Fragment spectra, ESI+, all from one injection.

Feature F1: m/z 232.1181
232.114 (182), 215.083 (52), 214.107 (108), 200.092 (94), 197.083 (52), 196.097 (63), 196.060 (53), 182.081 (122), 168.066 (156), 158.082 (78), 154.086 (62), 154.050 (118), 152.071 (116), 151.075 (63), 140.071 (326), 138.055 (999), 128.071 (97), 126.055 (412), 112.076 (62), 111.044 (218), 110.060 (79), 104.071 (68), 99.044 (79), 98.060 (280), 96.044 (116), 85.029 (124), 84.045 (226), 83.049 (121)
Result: Ion formula C10H18NO5+; adduct and structure open. Eluted at 1.5 min.
Annotated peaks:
  83.049 C5H7O+
  84.045 C4H6NO+
  85.029 C4H5O2+
  96.044 C5H6NO+
  98.060 C5H8NO+
  99.044 C5H7O2+
  104.071 C4H10NO2+
  110.060 C6H8NO+
  111.044 C6H7O2+
  112.076 C6H10NO+
  126.055 C6H8NO2+
  128.071 C6H10NO2+
  138.055 C7H8NO2+ (C3H10O3 lost)
  140.071 C7H10NO2+ (C3H8O3 lost)
  151.075 C9H11O2+ (CH7NO3 lost)
  152.071 C8H10NO2+ (C2H8O3 lost)
  154.050 C7H8NO3+ (C3H10O2 lost)
  154.086 C8H12NO2+ (C2H6O3 lost)
  158.082 C7H12NO3+ (C3H6O2 lost)
  168.066 C8H10NO3+ (C2H8O2 lost)
  182.081 C9H12NO3+ (CH6O2 lost)
  196.097 C10H14NO3+ (2 H2O lost)
  200.092 C9H14NO4+ (CH4O lost)
  214.107 C10H16NO4+ (H2O lost)

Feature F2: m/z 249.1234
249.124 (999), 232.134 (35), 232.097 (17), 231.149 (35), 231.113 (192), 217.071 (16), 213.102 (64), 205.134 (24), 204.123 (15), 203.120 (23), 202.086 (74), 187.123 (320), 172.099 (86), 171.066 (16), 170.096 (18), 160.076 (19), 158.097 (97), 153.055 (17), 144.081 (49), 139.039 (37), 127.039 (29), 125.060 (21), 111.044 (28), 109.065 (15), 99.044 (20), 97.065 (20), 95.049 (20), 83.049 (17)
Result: Likely formula C13H16N2O3 ([M+H]+, ion C13H17N2O3+). Eluted at 1.5 min.
Annotated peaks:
  83.049 C5H7O+
  95.049 C6H7O+
  97.065 C6H9O+
  99.044 C5H7O2+
  109.065 C7H9O+
  111.044 C6H7O2+
  125.060 C7H9O2+
  127.039 C6H7O3+
  139.039 C7H7O3+
  144.081 C10H10N+
  153.055 C8H9O3+ (C5H8N2 lost)
  158.097 C11H12N+ (C2H5NO3 lost)
  160.076 C10H10NO+ (C3H7NO2 lost)
  170.096 C12H12N+ (CH5NO3 lost)
  172.099 C11H12N2+•
  187.123 C12H15N2+ (CH2O3 lost)
  202.086 C12H12NO2+ (CH5NO lost)
  205.134 C12H17N2O+ (CO2 lost)
  213.102 C13H13N2O+ (2 H2O lost)
  231.113 C13H15N2O2+ (H2O lost)
  232.097 C13H14NO3+ (NH3 lost)
  249.124 C13H17N2O3+ (precursor)

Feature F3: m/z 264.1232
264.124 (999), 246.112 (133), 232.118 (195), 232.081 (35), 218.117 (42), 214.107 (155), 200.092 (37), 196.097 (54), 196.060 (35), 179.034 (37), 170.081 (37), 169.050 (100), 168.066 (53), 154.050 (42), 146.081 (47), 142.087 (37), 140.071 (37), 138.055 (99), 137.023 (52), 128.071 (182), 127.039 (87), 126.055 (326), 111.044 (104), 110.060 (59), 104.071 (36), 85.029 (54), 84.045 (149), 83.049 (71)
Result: Ion formula C14H18NO4+; adduct and structure open. Eluted at 1.5 min.
Annotated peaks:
  83.049 C5H7O+
  84.045 C4H6NO+
  85.029 C4H5O2+
  104.071 C4H10NO2+
  110.060 C6H8NO+
  111.044 C6H7O2+
  126.055 C6H8NO2+
  127.039 C6H7O3+
  128.071 C6H10NO2+
  137.023 C7H5O3+
  138.055 C7H8NO2+
  140.071 C7H10NO2+
  142.087 C7H12NO2+
  146.081 C6H12NO3+
  154.050 C7H8NO3+
  168.066 C8H10NO3+ (C6H8O lost)
  169.050 C8H9O4+ (C6H9N lost)
  170.081 C8H12NO3+ (C6H6O lost)
  179.034 C9H7O4+ (C5H11N lost)
  196.060 C9H10NO4+ (C5H8 lost)
  196.097 C10H14NO3+ (C4H4O lost)
  200.092 C9H14NO4+ (C5H4 lost)
  214.107 C10H16NO4+ (C4H2 lost)
  218.117 C13H16NO2+ (CH2O2 lost)
  246.112 C14H16NO3+ (H2O lost)
  264.124 C14H18NO4+ (precursor)

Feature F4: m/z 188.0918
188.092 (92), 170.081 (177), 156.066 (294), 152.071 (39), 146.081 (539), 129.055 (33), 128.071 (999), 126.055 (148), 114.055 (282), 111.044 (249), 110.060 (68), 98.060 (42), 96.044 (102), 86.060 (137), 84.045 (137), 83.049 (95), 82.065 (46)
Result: Ion formula C8H14NO4+; adduct and structure open. Class: Organooxygen compounds. Possibly formed in the source. Eluted at 1.6 min.
Annotated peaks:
  82.065 C5H8N+
  83.049 C5H7O+
  84.045 C4H6NO+
  86.060 C4H8NO+
  96.044 C5H6NO+ (C3H8O3 lost)
  98.060 C5H8NO+ (C3H6O3 lost)
  110.060 C6H8NO+ (C2H6O3 lost)
  111.044 C6H7O2+ (C2H7NO2 lost)
  114.055 C5H8NO2+ (C3H6O2 lost)
  126.055 C6H8NO2+ (C2H6O2 lost)
  128.071 C6H10NO2+ (C2H4O2 lost)
  146.081 C6H12NO3+ (C2H2O lost)
  156.066 C7H10NO3+ (CH4O lost)
  170.081 C8H12NO3+ (H2O lost)
  188.092 C8H14NO4+ (precursor)

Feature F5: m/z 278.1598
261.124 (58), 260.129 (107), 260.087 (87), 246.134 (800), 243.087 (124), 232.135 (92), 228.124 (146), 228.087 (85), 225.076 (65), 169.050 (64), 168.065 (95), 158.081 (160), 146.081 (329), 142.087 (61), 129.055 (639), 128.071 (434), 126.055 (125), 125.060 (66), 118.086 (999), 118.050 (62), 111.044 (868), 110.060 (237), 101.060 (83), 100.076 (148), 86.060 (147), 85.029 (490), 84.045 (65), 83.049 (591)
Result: Likely formula C12H23NO6 ([M+H]+, ion C12H24NO6+). Eluted at 1.6 min.
Annotated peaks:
  83.049 C5H7O+
  84.045 C4H6NO+
  85.029 C4H5O2+
  86.060 C4H8NO+
  100.076 C5H10NO+
  101.060 C5H9O2+
  110.060 C6H8NO+
  111.044 C6H7O2+
  118.050 C4H8NO3+
  118.086 C5H12NO2+
  125.060 C7H9O2+
  126.055 C6H8NO2+
  128.071 C6H10NO2+
  129.055 C6H9O3+
  142.087 C7H12NO2+
  146.081 C6H12NO3+
  158.081 C7H12NO3+
  228.124 C11H18NO4+ (CH6O2 lost)
  246.134 C11H20NO5+ (CH4O lost)

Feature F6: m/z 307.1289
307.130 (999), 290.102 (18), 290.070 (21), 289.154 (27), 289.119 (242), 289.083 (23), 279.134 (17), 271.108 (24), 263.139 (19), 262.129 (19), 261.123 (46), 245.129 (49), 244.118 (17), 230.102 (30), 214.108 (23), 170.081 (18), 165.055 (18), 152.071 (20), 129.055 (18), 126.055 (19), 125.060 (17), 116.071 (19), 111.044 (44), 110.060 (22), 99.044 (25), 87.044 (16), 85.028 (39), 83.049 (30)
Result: Ion formula C15H19N2O5+; adduct and structure open. Eluted at 1.6 min.
Annotated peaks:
  83.049 C5H7O+
  85.028 C4H5O2+
  87.044 C4H7O2+
  99.044 C5H7O2+
  110.060 C6H8NO+
  111.044 C6H7O2+
  116.071 C5H10NO2+
  125.060 C7H9O2+
  126.055 C6H8NO2+
  129.055 C6H9O3+
  152.071 C8H10NO2+
  165.055 C9H9O3+
  170.081 C8H12NO3+
  214.108 C10H16NO4+ (C5H3NO lost)
  230.102 C10H16NO5+ (C5H3N lost)
  245.129 C14H17N2O2+ (CH2O3 lost)
  261.123 C14H17N2O3+ (CH2O2 lost)
  263.139 C14H19N2O3+ (CO2 lost)
  271.108 C15H15N2O3+ (2 H2O lost)
  279.134 C14H19N2O4+ (CO lost)
  289.119 C15H17N2O4+ (H2O lost)
  290.102 C15H16NO5+ (NH3 lost)
  307.130 C15H19N2O5+ (precursor)

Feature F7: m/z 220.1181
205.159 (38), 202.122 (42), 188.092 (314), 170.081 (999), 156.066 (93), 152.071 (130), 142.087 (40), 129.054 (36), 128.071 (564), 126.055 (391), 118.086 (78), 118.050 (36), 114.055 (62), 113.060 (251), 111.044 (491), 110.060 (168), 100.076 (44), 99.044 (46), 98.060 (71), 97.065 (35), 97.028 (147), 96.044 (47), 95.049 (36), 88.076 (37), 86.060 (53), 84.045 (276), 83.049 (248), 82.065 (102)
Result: Ion formula C9H18NO5+; adduct and structure open. Class: Organooxygen compounds. Eluted at 1.6 min.
Annotated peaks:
  82.065 C5H8N+
  83.049 C5H7O+
  84.045 C4H6NO+
  86.060 C4H8NO+
  96.044 C5H6NO+
  97.028 C5H5O2+
  98.060 C5H8NO+
  99.044 C5H7O2+
  100.076 C5H10NO+
  110.060 C6H8NO+
  111.044 C6H7O2+
  113.060 C6H9O2+
  114.055 C5H8NO2+
  118.086 C5H12NO2+
  126.055 C6H8NO2+ (C3H10O3 lost)
  128.071 C6H10NO2+ (C3H8O3 lost)
  152.071 C8H10NO2+ (CH8O3 lost)
  156.066 C7H10NO3+ (C2H8O2 lost)
  170.081 C8H12NO3+ (CH6O2 lost)
  188.092 C8H14NO4+ (CH4O lost)

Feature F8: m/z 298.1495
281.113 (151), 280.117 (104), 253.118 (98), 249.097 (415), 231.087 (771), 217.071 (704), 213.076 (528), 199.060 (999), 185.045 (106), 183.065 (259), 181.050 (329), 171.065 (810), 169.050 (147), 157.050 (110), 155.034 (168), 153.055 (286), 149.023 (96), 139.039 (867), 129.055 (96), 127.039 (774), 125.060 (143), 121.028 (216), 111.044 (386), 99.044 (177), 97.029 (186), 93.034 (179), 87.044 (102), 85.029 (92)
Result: Likely formula C11H20O8 ([M+NH4]+, ion C11H24NO8+). Eluted at 1.7 min.
Annotated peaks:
  85.029 C4H5O2+
  87.044 C4H7O2+
  93.034 C6H5O+
  97.029 C5H5O2+
  99.044 C5H7O2+
  111.044 C6H7O2+
  121.028 C7H5O2+
  125.060 C7H9O2+
  127.039 C6H7O3+
  129.055 C6H9O3+
  139.039 C7H7O3+
  149.023 C8H5O3+
  153.055 C8H9O3+
  155.034 C7H7O4+
  157.050 C7H9O4+
  169.050 C8H9O4+
  171.065 C8H11O4+
  181.050 C9H9O4+
  183.065 C9H11O4+
  185.045 C8H9O5+
  199.060 C9H11O5+ (C2H13NO3 lost)
  213.076 C10H13O5+ (CH11NO3 lost)
  217.071 C9H13O6+ (C2H11NO2 lost)
  231.087 C10H15O6+ (CH9NO2 lost)
  249.097 C10H17O7+ (CH7NO lost)

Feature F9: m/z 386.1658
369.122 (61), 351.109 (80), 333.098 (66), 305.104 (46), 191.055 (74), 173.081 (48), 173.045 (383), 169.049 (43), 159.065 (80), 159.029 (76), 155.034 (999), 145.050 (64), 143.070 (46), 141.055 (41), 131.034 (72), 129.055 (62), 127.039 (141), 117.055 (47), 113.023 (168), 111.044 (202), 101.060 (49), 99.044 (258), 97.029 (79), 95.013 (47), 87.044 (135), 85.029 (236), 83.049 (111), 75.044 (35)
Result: Likely formula C14H24O11 ([M+NH4]+, ion C14H28NO11+). Class: Organooxygen compounds. Eluted at 1.7 min.
Annotated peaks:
  83.049 C5H7O+
  85.029 C4H5O2+
  87.044 C4H7O2+
  95.013 C5H3O2+
  97.029 C5H5O2+
  99.044 C5H7O2+
  101.060 C5H9O2+
  111.044 C6H7O2+
  113.023 C5H5O3+
  117.055 C5H9O3+
  127.039 C6H7O3+
  129.055 C6H9O3+
  131.034 C5H7O4+
  141.055 C7H9O3+
  143.070 C7H11O3+
  145.050 C6H9O4+
  155.034 C7H7O4+
  159.029 C6H7O5+
  159.065 C7H11O4+
  169.049 C8H9O4+
  173.045 C7H9O5+
  173.081 C8H13O4+
  191.055 C7H11O6+

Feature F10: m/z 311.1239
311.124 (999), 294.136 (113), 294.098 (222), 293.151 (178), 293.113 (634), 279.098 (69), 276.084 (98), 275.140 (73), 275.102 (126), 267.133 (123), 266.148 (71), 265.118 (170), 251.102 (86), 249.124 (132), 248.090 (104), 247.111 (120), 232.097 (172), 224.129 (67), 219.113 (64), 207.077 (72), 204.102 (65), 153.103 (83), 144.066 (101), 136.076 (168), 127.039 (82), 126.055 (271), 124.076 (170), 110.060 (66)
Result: Likely formula C14H18N2O6 ([M+H]+, ion C14H19N2O6+). Class: Carboxylic acids and derivatives. Eluted at 1.7 min.
Annotated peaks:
  110.060 C6H8NO+
  124.076 C7H10NO+
  126.055 C6H8NO2+
  127.039 C6H7O3+
  136.076 C8H10NO+
  144.066 C6H10NO3+
  153.103 C8H13N2O+
  204.102 C12H14NO2+
  207.077 C10H11N2O3+
  219.113 C12H15N2O2+ (C2H4O4 lost)
  224.129 C12H18NO3+ (C2HNO3 lost)
  232.097 C13H14NO3+ (CH5NO3 lost)
  249.124 C13H17N2O3+ (CH2O3 lost)
  251.102 C12H15N2O4+ (C2H4O2 lost)
  265.118 C13H17N2O4+ (CH2O2 lost)
  267.133 C13H19N2O4+ (CO2 lost)
  275.102 C14H15N2O4+ (2 H2O lost)
  279.098 C13H15N2O5+ (CH4O lost)
  293.113 C14H17N2O5+ (H2O lost)
  294.098 C14H16NO6+ (NH3 lost)
  311.124 C14H19N2O6+ (precursor)

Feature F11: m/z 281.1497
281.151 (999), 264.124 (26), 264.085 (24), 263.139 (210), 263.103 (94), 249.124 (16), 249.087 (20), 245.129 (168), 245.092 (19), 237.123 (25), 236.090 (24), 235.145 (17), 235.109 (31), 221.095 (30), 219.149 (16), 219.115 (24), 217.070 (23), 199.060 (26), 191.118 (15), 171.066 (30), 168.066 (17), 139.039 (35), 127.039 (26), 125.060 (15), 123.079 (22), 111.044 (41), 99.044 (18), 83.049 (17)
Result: Ion formula C14H21N2O4+; adduct and structure open. Eluted at 1.7 min.
Annotated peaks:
  83.049 C5H7O+
  99.044 C5H7O2+
  111.044 C6H7O2+
  125.060 C7H9O2+
  127.039 C6H7O3+
  139.039 C7H7O3+
  168.066 C8H10NO3+
  171.066 C8H11O4+
  191.118 C11H15N2O+ (C3H6O3 lost)
  219.149 C13H19N2O+ (CH2O3 lost)
  235.145 C13H19N2O2+ (CH2O2 lost)
  237.123 C12H17N2O3+ (C2H4O lost)
  245.129 C14H17N2O2+ (2 H2O lost)
  249.124 C13H17N2O3+ (CH4O lost)
  263.139 C14H19N2O3+ (H2O lost)
  264.124 C14H18NO4+ (NH3 lost)
  281.151 C14H21N2O4+ (precursor)

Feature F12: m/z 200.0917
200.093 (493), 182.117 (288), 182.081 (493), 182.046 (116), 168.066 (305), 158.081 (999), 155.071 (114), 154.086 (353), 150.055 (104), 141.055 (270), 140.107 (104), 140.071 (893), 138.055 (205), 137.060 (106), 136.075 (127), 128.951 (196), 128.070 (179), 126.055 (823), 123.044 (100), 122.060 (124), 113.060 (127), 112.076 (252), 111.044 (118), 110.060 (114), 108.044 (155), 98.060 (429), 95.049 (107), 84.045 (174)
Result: Ion formula C9H14NO4+; adduct and structure open. Eluted at 1.7 min.
Annotated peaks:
  84.045 C4H6NO+
  95.049 C6H7O+
  98.060 C5H8NO+
  108.044 C6H6NO+ (C3H8O3 lost)
  110.060 C6H8NO+ (C3H6O3 lost)
  111.044 C6H7O2+ (C3H7NO2 lost)
  112.076 C6H10NO+ (C3H4O3 lost)
  113.060 C6H9O2+ (C3H5NO2 lost)
  122.060 C7H8NO+ (C2H6O3 lost)
  123.044 C7H7O2+ (C2H7NO2 lost)
  126.055 C6H8NO2+ (C3H6O2 lost)
  128.070 C6H10NO2+ (C3H4O2 lost)
  136.075 C8H10NO+ (CH2O2 + H2O lost)
  137.060 C8H9O2+ (CH5NO2 lost)
  138.055 C7H8NO2+ (C2H6O2 lost)
  140.071 C7H10NO2+ (C2H4O2 lost)
  141.055 C7H9O3+ (C2H5NO lost)
  150.055 C8H8NO2+ (CH6O2 lost)
  154.086 C8H12NO2+ (CH2O2 lost)
  155.071 C8H11O3+ (CH3NO lost)
  158.081 C7H12NO3+ (C2H2O lost)
  168.066 C8H10NO3+ (CH4O lost)
  182.081 C9H12NO3+ (H2O lost)
  200.093 C9H14NO4+ (precursor)

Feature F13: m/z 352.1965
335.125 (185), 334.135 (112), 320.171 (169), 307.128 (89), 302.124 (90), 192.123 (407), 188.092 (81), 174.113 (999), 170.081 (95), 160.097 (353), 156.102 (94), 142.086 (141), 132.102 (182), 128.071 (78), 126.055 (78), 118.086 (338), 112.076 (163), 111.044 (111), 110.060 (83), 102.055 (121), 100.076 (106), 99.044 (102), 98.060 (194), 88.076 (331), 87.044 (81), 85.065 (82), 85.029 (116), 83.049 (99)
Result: Likely formula C15H29NO8 ([M+H]+, ion C15H30NO8+). Class: Organooxygen compounds. Eluted at 1.7 min.
Annotated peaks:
  83.049 C5H7O+
  85.029 C4H5O2+
  85.065 C5H9O+
  87.044 C4H7O2+
  88.076 C4H10NO+
  98.060 C5H8NO+
  99.044 C5H7O2+
  100.076 C5H10NO+
  102.055 C4H8NO2+
  110.060 C6H8NO+
  111.044 C6H7O2+
  112.076 C6H10NO+
  118.086 C5H12NO2+
  126.055 C6H8NO2+
  128.071 C6H10NO2+
  132.102 C6H14NO2+
  142.086 C7H12NO2+
  156.102 C8H14NO2+
  160.097 C7H14NO3+
  170.081 C8H12NO3+
  174.113 C8H16NO3+
  188.092 C8H14NO4+
  192.123 C8H18NO4+
  320.171 C14H26NO7+ (CH4O lost)

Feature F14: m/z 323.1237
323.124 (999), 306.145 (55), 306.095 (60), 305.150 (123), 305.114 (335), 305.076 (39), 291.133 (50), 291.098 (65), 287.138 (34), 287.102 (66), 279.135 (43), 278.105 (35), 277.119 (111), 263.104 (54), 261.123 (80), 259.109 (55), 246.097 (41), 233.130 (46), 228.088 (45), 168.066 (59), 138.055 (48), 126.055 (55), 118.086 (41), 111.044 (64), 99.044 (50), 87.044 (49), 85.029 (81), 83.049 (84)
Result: Ion formula C15H19N2O6+; adduct and structure open. Eluted at 1.8 min.
Annotated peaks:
  83.049 C5H7O+
  85.029 C4H5O2+
  87.044 C4H7O2+
  99.044 C5H7O2+
  111.044 C6H7O2+
  118.086 C5H12NO2+
  126.055 C6H8NO2+
  138.055 C7H8NO2+
  168.066 C8H10NO3+
  228.088 C10H14NO5+ (C5H5NO lost)
  246.097 C10H16NO6+ (C5H3N lost)
  261.123 C14H17N2O3+ (CH2O3 lost)
  263.104 C13H15N2O4+ (C2H4O2 lost)
  277.119 C14H17N2O4+ (CH2O2 lost)
  287.102 C15H15N2O4+ (2 H2O lost)
  291.098 C14H15N2O5+ (CH4O lost)
  305.114 C15H17N2O5+ (H2O lost)
  323.124 C15H19N2O6+ (precursor)

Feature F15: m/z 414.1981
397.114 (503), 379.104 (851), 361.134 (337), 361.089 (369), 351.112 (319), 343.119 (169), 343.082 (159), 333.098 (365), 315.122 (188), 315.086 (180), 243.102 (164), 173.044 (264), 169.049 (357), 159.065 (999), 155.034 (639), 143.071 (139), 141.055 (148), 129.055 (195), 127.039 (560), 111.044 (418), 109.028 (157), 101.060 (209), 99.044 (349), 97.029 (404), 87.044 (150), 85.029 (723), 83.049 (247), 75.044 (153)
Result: Likely formula C16H28O11 ([M+NH4]+, ion C16H32NO11+). Eluted at 1.8 min.
Annotated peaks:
  75.044 C3H7O2+
  83.049 C5H7O+
  85.029 C4H5O2+
  87.044 C4H7O2+
  97.029 C5H5O2+
  99.044 C5H7O2+
  101.060 C5H9O2+
  109.028 C6H5O2+
  111.044 C6H7O2+
  127.039 C6H7O3+
  129.055 C6H9O3+
  141.055 C7H9O3+
  143.071 C7H11O3+
  155.034 C7H7O4+
  159.065 C7H11O4+
  169.049 C8H9O4+
  173.044 C7H9O5+

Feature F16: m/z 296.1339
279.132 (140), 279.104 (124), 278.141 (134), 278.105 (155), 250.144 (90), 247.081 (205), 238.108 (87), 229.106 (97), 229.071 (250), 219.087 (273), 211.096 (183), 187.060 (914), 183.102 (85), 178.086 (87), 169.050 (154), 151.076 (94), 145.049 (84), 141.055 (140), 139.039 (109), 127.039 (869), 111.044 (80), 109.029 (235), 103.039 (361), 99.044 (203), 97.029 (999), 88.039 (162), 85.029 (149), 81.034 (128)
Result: Likely formula C11H18O8 ([M+NH4]+, ion C11H22NO8+). Eluted at 1.8 min.
Annotated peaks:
  81.034 C5H5O+
  85.029 C4H5O2+
  97.029 C5H5O2+
  99.044 C5H7O2+
  103.039 C4H7O3+
  109.029 C6H5O2+
  111.044 C6H7O2+
  127.039 C6H7O3+
  139.039 C7H7O3+
  141.055 C7H9O3+
  145.049 C6H9O4+
  151.076 C9H11O2+
  169.050 C8H9O4+
  178.086 C10H12NO2+
  183.102 C10H15O3+
  187.060 C8H11O5+
  219.087 C9H15O6+ (C2H7NO2 lost)
  229.071 C10H13O6+ (CH9NO2 lost)
  247.081 C10H15O7+ (CH7NO lost)

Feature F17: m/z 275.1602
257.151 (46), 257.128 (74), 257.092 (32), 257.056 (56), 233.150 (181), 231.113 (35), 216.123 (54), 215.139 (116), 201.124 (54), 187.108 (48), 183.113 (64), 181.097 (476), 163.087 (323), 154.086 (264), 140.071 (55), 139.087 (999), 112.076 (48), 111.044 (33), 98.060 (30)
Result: Ion formula C12H23N2O5+; adduct and structure open. Eluted at 1.9 min.
Annotated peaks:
  112.076 C6H10NO+
  139.087 C7H11N2O+
  140.071 C7H10NO2+
  154.086 C8H12NO2+
  163.087 C9H11N2O+
  181.097 C9H13N2O2+ (C3H10O3 lost)
  183.113 C9H15N2O2+ (C3H8O3 lost)
  187.108 C8H15N2O3+ (C4H8O2 lost)
  201.124 C9H17N2O3+ (C3H6O2 lost)
  215.139 C10H19N2O3+ (C2H4O2 lost)
  216.123 C10H18NO4+ (C2H5NO lost)
  233.150 C10H21N2O4+ (C2H2O lost)

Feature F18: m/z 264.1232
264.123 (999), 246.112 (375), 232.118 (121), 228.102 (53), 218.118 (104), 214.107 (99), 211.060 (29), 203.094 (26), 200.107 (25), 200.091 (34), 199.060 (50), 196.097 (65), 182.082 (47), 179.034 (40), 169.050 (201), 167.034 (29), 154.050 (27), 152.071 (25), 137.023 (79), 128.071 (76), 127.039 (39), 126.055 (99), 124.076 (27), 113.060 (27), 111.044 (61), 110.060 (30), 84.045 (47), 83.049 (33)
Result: Ion formula C14H18NO4+; adduct and structure open. Eluted at 2.0 min.
Annotated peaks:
  83.049 C5H7O+
  84.045 C4H6NO+
  110.060 C6H8NO+
  111.044 C6H7O2+
  113.060 C6H9O2+
  124.076 C7H10NO+
  126.055 C6H8NO2+
  127.039 C6H7O3+
  128.071 C6H10NO2+
  137.023 C7H5O3+
  152.071 C8H10NO2+
  154.050 C7H8NO3+
  167.034 C8H7O4+ (C6H11N lost)
  169.050 C8H9O4+ (C6H9N lost)
  179.034 C9H7O4+ (C5H11N lost)
  182.082 C9H12NO3+ (C5H6O lost)
  196.097 C10H14NO3+ (C4H4O lost)
  200.091 C9H14NO4+ (C5H4 lost)
  200.107 C13H14NO+ (CH2O2 + H2O lost)
  214.107 C10H16NO4+ (C4H2 lost)
  218.118 C13H16NO2+ (CH2O2 lost)
  228.102 C14H14NO2+ (2 H2O lost)
  246.112 C14H16NO3+ (H2O lost)
  264.123 C14H18NO4+ (precursor)

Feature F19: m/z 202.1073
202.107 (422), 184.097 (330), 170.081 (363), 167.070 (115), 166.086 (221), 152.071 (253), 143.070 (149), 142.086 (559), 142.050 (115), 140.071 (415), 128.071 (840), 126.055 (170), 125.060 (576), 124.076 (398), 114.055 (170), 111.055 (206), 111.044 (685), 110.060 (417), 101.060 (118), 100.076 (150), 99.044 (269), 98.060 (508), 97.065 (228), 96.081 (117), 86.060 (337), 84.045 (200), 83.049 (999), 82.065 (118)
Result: Ion formula C9H16NO4+; adduct and structure open. Eluted at 2.0 min.
Annotated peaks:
  82.065 C5H8N+
  83.049 C5H7O+
  84.045 C4H6NO+
  86.060 C4H8NO+
  96.081 C6H10N+
  97.065 C6H9O+
  98.060 C5H8NO+
  99.044 C5H7O2+
  100.076 C5H10NO+
  101.060 C5H9O2+
  110.060 C6H8NO+ (C3H8O3 lost)
  111.044 C6H7O2+ (C3H9NO2 lost)
  114.055 C5H8NO2+ (C4H8O2 lost)
  124.076 C7H10NO+ (C2H6O3 lost)
  125.060 C7H9O2+ (C2H7NO2 lost)
  126.055 C6H8NO2+ (C3H8O2 lost)
  128.071 C6H10NO2+ (C3H6O2 lost)
  140.071 C7H10NO2+ (C2H6O2 lost)
  142.050 C6H8NO3+ (C3H8O lost)
  142.086 C7H12NO2+ (C2H4O2 lost)
  143.070 C7H11O3+ (C2H5NO lost)
  152.071 C8H10NO2+ (CH6O2 lost)
  166.086 C9H12NO2+ (2 H2O lost)
  167.070 C9H11O3+ (H2O + NH3 lost)
  170.081 C8H12NO3+ (CH4O lost)
  184.097 C9H14NO3+ (H2O lost)
  202.107 C9H16NO4+ (precursor)

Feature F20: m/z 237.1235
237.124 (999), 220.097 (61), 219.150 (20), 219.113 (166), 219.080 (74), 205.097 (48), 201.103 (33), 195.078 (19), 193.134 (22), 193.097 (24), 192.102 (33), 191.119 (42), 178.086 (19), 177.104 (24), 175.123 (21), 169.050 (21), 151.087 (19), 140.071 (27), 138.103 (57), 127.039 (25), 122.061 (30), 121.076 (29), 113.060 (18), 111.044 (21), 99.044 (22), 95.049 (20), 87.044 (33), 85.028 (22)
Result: Ion formula C12H17N2O3+; adduct and structure open. Eluted at 2.0 min.
Annotated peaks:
  85.028 C4H5O2+
  87.044 C4H7O2+
  95.049 C6H7O+
  99.044 C5H7O2+
  111.044 C6H7O2+
  113.060 C6H9O2+
  121.076 C7H9N2+
  122.061 C7H8NO+
  127.039 C6H7O3+
  140.071 C7H10NO2+ (C5H7NO lost)
  151.087 C8H11N2O+ (C4H6O2 lost)
  175.123 C11H15N2+ (CH2O3 lost)
  178.086 C10H12NO2+ (C2H5NO lost)
  192.102 C11H14NO2+ (CH3NO lost)
  193.097 C10H13N2O2+ (C2H4O lost)
  193.134 C11H17N2O+ (CO2 lost)
  201.103 C12H13N2O+ (2 H2O lost)
  205.097 C11H13N2O2+ (CH4O lost)
  219.113 C12H15N2O2+ (H2O lost)
  220.097 C12H14NO3+ (NH3 lost)
  237.124 C12H17N2O3+ (precursor)

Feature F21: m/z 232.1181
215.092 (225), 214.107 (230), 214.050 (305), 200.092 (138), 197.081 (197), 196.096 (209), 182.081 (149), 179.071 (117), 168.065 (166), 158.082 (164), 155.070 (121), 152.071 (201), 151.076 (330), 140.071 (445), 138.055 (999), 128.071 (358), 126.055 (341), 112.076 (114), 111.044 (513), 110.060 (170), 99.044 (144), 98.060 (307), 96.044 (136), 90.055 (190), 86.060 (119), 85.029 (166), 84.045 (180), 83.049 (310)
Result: Ion formula C10H18NO5+; adduct and structure open. Eluted at 2.0 min.
Annotated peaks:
  83.049 C5H7O+
  84.045 C4H6NO+
  85.029 C4H5O2+
  86.060 C4H8NO+
  90.055 C3H8NO2+
  96.044 C5H6NO+
  98.060 C5H8NO+
  99.044 C5H7O2+
  110.060 C6H8NO+
  111.044 C6H7O2+
  112.076 C6H10NO+
  126.055 C6H8NO2+
  128.071 C6H10NO2+
  138.055 C7H8NO2+ (C3H10O3 lost)
  140.071 C7H10NO2+ (C3H8O3 lost)
  151.076 C9H11O2+ (CH7NO3 lost)
  152.071 C8H10NO2+ (C2H8O3 lost)
  155.070 C8H11O3+ (C2H7NO2 lost)
  158.082 C7H12NO3+ (C3H6O2 lost)
  168.065 C8H10NO3+ (C2H8O2 lost)
  179.071 C10H11O3+ (2 H2O + NH3 lost)
  182.081 C9H12NO3+ (CH6O2 lost)
  196.096 C10H14NO3+ (2 H2O lost)
  197.081 C10H13O4+ (H2O + NH3 lost)
  200.092 C9H14NO4+ (CH4O lost)
  214.107 C10H16NO4+ (H2O lost)
  215.092 C10H15O5+ (NH3 lost)

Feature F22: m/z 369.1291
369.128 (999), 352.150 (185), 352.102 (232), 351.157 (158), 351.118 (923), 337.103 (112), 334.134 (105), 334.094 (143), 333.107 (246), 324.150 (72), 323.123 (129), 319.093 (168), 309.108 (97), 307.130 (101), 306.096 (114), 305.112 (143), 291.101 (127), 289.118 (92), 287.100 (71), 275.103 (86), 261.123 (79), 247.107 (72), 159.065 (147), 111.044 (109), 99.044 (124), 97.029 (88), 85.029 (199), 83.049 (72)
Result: Ion formula C16H21N2O8+; adduct and structure open. Eluted at 2.0 min.
Annotated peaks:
  83.049 C5H7O+
  85.029 C4H5O2+
  97.029 C5H5O2+
  99.044 C5H7O2+
  111.044 C6H7O2+
  159.065 C7H11O4+
  247.107 C13H15N2O3+
  261.123 C14H17N2O3+
  275.103 C14H15N2O4+ (C2H6O4 lost)
  289.118 C15H17N2O4+ (CH4O4 lost)
  307.130 C15H19N2O5+ (CH2O3 lost)
  309.108 C14H17N2O6+ (C2H4O2 lost)
  319.093 C15H15N2O6+ (CH6O2 lost)
  333.107 C16H17N2O6+ (2 H2O lost)
  337.103 C15H17N2O7+ (CH4O lost)
  351.118 C16H19N2O7+ (H2O lost)
  352.102 C16H18NO8+ (NH3 lost)
  369.128 C16H21N2O8+ (precursor)

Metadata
Source given for the study: Ocean Environmental Samples
Instrument: Q Exactive
Method: Q Exactive
Title: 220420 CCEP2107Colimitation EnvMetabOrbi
